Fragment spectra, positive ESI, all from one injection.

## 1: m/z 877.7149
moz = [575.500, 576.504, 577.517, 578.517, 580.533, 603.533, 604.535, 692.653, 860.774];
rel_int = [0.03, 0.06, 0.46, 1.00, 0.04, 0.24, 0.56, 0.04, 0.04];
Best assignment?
No annotation. Retention time: 13.9 min.

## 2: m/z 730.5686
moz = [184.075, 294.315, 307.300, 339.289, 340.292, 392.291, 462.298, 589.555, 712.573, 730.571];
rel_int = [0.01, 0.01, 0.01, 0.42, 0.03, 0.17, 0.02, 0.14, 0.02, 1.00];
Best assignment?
Likely formula C41H80NO7P ([M+H]+, ion C41H81NO7P+). Likely class: Glycerophospholipids. (p = 1.00). Retention time: 17.0 min.
Annotated peaks: m/z 339.289 C21H39O3+; m/z 392.291 C20H43NO4P+; m/z 462.298 C23H45NO6P+; m/z 589.555 C39H73O3+; m/z 730.571 precursor

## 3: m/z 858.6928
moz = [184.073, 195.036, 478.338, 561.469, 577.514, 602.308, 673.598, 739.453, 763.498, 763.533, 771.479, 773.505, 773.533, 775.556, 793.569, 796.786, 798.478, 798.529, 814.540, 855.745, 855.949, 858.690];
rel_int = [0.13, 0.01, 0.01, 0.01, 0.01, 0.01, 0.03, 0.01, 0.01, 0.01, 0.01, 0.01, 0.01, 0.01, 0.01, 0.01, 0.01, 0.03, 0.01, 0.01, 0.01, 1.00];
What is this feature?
Lipid: PC 41:1 (C49H96NO8P, [M+H]+). Retention time: 15.3 min.
Annotated peaks: m/z 184.073 C5H15NO4P+; m/z 858.690 precursor

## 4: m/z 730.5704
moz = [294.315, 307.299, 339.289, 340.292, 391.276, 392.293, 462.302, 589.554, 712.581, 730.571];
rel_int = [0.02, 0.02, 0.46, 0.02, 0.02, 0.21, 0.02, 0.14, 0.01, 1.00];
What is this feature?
Likely formula C41H80NO7P ([M+H]+, ion C41H81NO7P+). Likely class: Glycerophospholipids. (p = 0.99). Retention time: 16.4 min.
Annotated peaks: m/z 339.289 C21H39O3+; m/z 392.293 C20H43NO4P+; m/z 589.554 C39H73O3+; m/z 730.571 precursor

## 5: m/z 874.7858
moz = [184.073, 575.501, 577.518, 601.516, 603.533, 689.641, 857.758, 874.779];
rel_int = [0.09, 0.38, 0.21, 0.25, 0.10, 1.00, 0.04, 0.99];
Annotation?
Level 3: TG 52:3 | C55H100O6 | [M+NH4]+. Retention time: 14.6 min.
Annotated peaks: m/z 575.501 C37H67O4+; m/z 577.518 C37H69O4+; m/z 603.533 C39H71O4+; m/z 689.641 C45H85O4+; m/z 874.779 precursor

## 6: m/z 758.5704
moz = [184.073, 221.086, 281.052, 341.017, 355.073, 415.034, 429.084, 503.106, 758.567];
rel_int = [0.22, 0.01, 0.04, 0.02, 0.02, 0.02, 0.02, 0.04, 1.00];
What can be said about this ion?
phosphatidylcholine; PC 34:2; C42H80NO8P; [M+H]+. Retention time: 17.3 min.
Annotated peaks: m/z 184.073 C5H15NO4P+; m/z 758.567 precursor

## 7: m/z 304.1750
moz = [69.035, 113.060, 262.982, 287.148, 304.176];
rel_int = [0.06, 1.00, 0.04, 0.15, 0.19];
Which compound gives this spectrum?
Likely formula C14H22O6 ([M+NH4]+, ion C14H26NO6+). Likely class: Carboxylic acids and derivatives. (p = 0.97). Retention time: 13.6 min.
Possible structures for C14H22O6 [M+NH4]+ (probability): C=C(C)C(=O)OCCOCCOCCOC(=O)C(=C)C, p=0.55; not listed, p=0.45
Annotated peaks: m/z 113.060 C6H9O2+; m/z 287.148 C14H23O6+; m/z 304.176 precursor

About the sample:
Source: Mus musculus
Strain: BKS (C57BLKS/J)
Method: QTOF positive mode
Material: sciatic nerve
Treatment: high-fat diet (54% kcal lard)
Time: 36 weeks of age
Genotype: db/+ heterozygote
Dataset: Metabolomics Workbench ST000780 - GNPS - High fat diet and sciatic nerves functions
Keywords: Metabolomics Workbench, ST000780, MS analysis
